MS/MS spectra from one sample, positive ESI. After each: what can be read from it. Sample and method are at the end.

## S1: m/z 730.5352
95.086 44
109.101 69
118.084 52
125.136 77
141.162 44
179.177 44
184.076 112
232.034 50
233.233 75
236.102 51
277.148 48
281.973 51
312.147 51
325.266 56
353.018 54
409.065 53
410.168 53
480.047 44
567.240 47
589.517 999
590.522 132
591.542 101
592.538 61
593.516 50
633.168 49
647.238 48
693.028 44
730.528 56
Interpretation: The ion is C40H77NO8P+. Class: Glycerophospholipids. Retention time: 1125 s.
Peak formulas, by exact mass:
95.086 = C7H11+
109.101 = C8H13+
141.162 = C10H21+
179.177 = C13H23+
184.076 = C12H10NO+
589.517 = C38H69O4+
593.516 = C37H69O5+

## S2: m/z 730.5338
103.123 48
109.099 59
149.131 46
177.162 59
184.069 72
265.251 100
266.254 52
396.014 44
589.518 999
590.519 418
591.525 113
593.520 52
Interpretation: The ion is C40H77NO8P+. Class: Glycerophospholipids. Retention time: 864 s.
Peak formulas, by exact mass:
149.131 = C11H17+
265.251 = C18H33O+
589.518 = C38H69O4+

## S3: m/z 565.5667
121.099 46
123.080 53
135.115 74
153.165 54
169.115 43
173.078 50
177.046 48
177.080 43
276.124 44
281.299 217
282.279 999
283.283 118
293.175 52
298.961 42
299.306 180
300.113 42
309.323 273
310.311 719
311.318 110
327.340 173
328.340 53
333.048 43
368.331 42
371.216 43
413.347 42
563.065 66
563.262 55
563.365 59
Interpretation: Likely formula C36H72N2O2 ([M+H]+, ion C36H73N2O2+). Retention time: 744 s.
Peak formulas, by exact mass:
121.099 = C9H13+
123.080 = C8H11O+
153.165 = C11H21+
282.279 = C18H36NO+
299.306 = C18H39N2O+
309.323 = C20H41N2+
310.311 = C20H40NO+
327.340 = C20H43N2O+
Structure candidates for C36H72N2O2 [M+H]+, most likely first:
N-[2-(hexadecanoylamino)ethyl]octadecanamide, CCCCCCCCCCCCCCCCCC(=O)NCCNC(=O)CCCCCCCCCCCCCCC 0.56
not listed 0.44

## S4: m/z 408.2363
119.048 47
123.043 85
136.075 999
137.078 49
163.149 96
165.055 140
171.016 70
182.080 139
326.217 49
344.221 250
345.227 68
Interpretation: Likely formula C22H33NO6 ([M+H]+, ion C22H34NO6+). Class: Carboxylic acids and derivatives. Retention time: 634 s.
Peak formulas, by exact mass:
119.048 = C8H7O+
123.043 = C7H7O2+
136.075 = C8H10NO+
163.149 = C12H19+
165.055 = C9H9O3+
182.080 = C9H12NO3+
344.221 = C21H30NO3+
Structure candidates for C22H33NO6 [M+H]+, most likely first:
O=C(O)CCCCCCCCCCCC(=O)NC(Cc1ccc(O)cc1)C(=O)O (in silico) 0.13
not listed 0.87

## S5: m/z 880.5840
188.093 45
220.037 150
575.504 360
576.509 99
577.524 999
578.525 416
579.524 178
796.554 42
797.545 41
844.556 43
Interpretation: Likely formula C45H86NO13P ([M+H]+, ion C45H87NO13P+). Class: Glycerophospholipids. Retention time: 681 s.
Peak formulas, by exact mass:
188.093 = C8H14NO4+
220.037 = C7H11NO5P+
575.504 = C37H67O4+
577.524 = C37H69O4+
Structure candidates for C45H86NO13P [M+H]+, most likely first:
CCCCCCCCC=CCCCCCCCC(=O)OC(COC(=O)CCCCCCCCCCCCCCC)COP(=O)(O)OCCNCC1(O)OCC(O)C(O)C1O 0.30
CCCCCCCCC=CCCCCCCCC(=O)OCC(COP(=O)(O)OCCNCC1(O)OCC(O)C(O)C1O)OC(=O)CCCCCCCCCCCCCCC (in silico) 0.03
not listed 0.67

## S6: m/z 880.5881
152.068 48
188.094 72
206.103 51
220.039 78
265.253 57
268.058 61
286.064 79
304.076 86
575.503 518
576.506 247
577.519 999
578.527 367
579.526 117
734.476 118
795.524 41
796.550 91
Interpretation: Likely formula C45H86NO13P ([M+H]+, ion C45H87NO13P+). Class: Glycerophospholipids. Retention time: 1169 s.
Peak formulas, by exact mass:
188.094 = C8H14NO4+
206.103 = C8H16NO5+
265.253 = C18H33O+
575.503 = C37H67O4+
577.519 = C37H69O4+
578.527 = C33H73NO4P+
Structure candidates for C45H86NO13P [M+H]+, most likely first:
CCCCCCCCC=CCCCCCCCC(=O)OC(COC(=O)CCCCCCCCCCCCCCC)COP(=O)(O)OCCNCC1(O)OCC(O)C(O)C1O 0.30
CCCCCCCCC=CCCCCCCCC(=O)OCC(COP(=O)(O)OCCNCC1(O)OCC(O)C(O)C1O)OC(=O)CCCCCCCCCCCCCCC (in silico) 0.03
not listed 0.67

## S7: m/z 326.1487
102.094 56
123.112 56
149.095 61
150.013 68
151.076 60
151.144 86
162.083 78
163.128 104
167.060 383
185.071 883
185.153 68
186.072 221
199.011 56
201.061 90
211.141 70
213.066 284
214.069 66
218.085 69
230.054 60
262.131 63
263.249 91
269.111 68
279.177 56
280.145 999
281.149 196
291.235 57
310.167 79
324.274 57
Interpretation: Likely formula C18H19N3O3 ([M+H]+, ion C18H20N3O3+). Retention time: 704 s.
Peak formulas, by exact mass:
151.076 = C9H11O2+
167.060 = C11H7N2+
185.071 = C11H9N2O+
213.066 = C12H9N2O2+
230.054 = C11H8N3O3+
280.145 = C17H18N3O+
Structure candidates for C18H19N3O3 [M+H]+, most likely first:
CC(C)CC(NC(=O)c1cc2c(cn1)[nH]c1ccccc12)C(=O)O 0.51
CCC(C)C(NC(=O)c1cc2c(cn1)[nH]c1ccccc12)C(=O)O 0.07
not listed 0.42

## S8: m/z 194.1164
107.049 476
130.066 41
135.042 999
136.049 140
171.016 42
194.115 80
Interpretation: The ion is C11H16NO2+. Retention time: 1100 s.
Peak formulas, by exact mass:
107.049 = C7H7O+
130.066 = C9H8N+
135.042 = C8H7O2+

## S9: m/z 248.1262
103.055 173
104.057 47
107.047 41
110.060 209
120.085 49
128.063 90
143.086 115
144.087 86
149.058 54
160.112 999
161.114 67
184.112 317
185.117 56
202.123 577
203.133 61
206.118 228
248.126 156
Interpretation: Likely formula C14H17NO3 ([M+H]+, ion C14H18NO3+). Class: Carboxylic acids and derivatives. Retention time: 666 s.
Peak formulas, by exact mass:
103.055 = C8H7+
107.047 = C7H7O+
110.060 = C6H8NO+
143.086 = C11H11+
149.058 = C9H9O2+
160.112 = C11H14N+
184.112 = C13H14N+
202.123 = C13H16NO+
206.118 = C12H16NO2+
248.126 = C14H18NO3+ precursor
Structure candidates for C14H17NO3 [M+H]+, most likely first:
2-(4-oxopent-2-en-2-ylamino)-3-phenylpropanoic acid, CC(=O)C=C(C)NC(Cc1ccccc1)C(=O)O 0.45
not listed 0.55

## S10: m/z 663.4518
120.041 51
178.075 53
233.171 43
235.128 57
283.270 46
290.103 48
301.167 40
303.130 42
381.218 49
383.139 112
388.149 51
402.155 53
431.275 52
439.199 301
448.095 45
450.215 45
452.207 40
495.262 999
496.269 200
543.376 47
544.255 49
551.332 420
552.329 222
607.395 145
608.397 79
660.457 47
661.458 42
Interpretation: The ion is C42H64O4P+. Retention time: 803 s.
Peak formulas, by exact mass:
381.218 = C21H34O4P+
383.139 = C22H24O4P+
431.275 = C26H40O3P+
439.199 = C26H32O4P+
495.262 = C30H40O4P+
551.332 = C34H48O4P+
607.395 = C38H56O4P+

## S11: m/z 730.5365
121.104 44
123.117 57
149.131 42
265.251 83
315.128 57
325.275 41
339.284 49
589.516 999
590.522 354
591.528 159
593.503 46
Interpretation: PE 35:2, C40H76NO8P, [M+H]+; phosphatidylethanolamine by its class-specific fragments. Retention time: 655 s.
Peak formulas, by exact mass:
123.117 = C9H15+
149.131 = C11H17+
265.251 = C18H33O+
325.275 = C20H37O3+
589.516 = C38H69O4+

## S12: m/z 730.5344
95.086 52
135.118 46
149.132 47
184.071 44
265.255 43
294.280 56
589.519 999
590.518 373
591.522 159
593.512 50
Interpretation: PE 35:2, C40H76NO8P, [M+H]+; phosphatidylethanolamine by its class-specific fragments. Retention time: 682 s.
Peak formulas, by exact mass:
95.086 = C7H11+
135.118 = C10H15+
149.132 = C11H17+
265.255 = C18H33O+
294.280 = C19H36NO+
589.519 = C38H69O4+

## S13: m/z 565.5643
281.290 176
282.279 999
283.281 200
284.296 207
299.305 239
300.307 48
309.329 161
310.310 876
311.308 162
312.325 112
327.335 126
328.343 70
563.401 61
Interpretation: Likely formula C36H72N2O2 ([M+H]+, ion C36H73N2O2+). Retention time: 711 s.
Peak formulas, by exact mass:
282.279 = C18H36NO+
284.296 = C18H38NO+
299.305 = C18H39N2O+
309.329 = C20H41N2+
310.310 = C20H40NO+
311.308 = C19H39N2O+
312.325 = C20H42NO+
327.335 = C20H43N2O+
Structure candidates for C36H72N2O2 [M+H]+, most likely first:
N-[2-(hexadecanoylamino)ethyl]octadecanamide, CCCCCCCCCCCCCCCCCC(=O)NCCNC(=O)CCCCCCCCCCCCCCC 0.56
not listed 0.44

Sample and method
Organism listed for the study: Colostethus panamansis
MS platform: maXis
Sample: setting: dorsal skin; medium: R2A broth; extract: ethyl acetate
Project: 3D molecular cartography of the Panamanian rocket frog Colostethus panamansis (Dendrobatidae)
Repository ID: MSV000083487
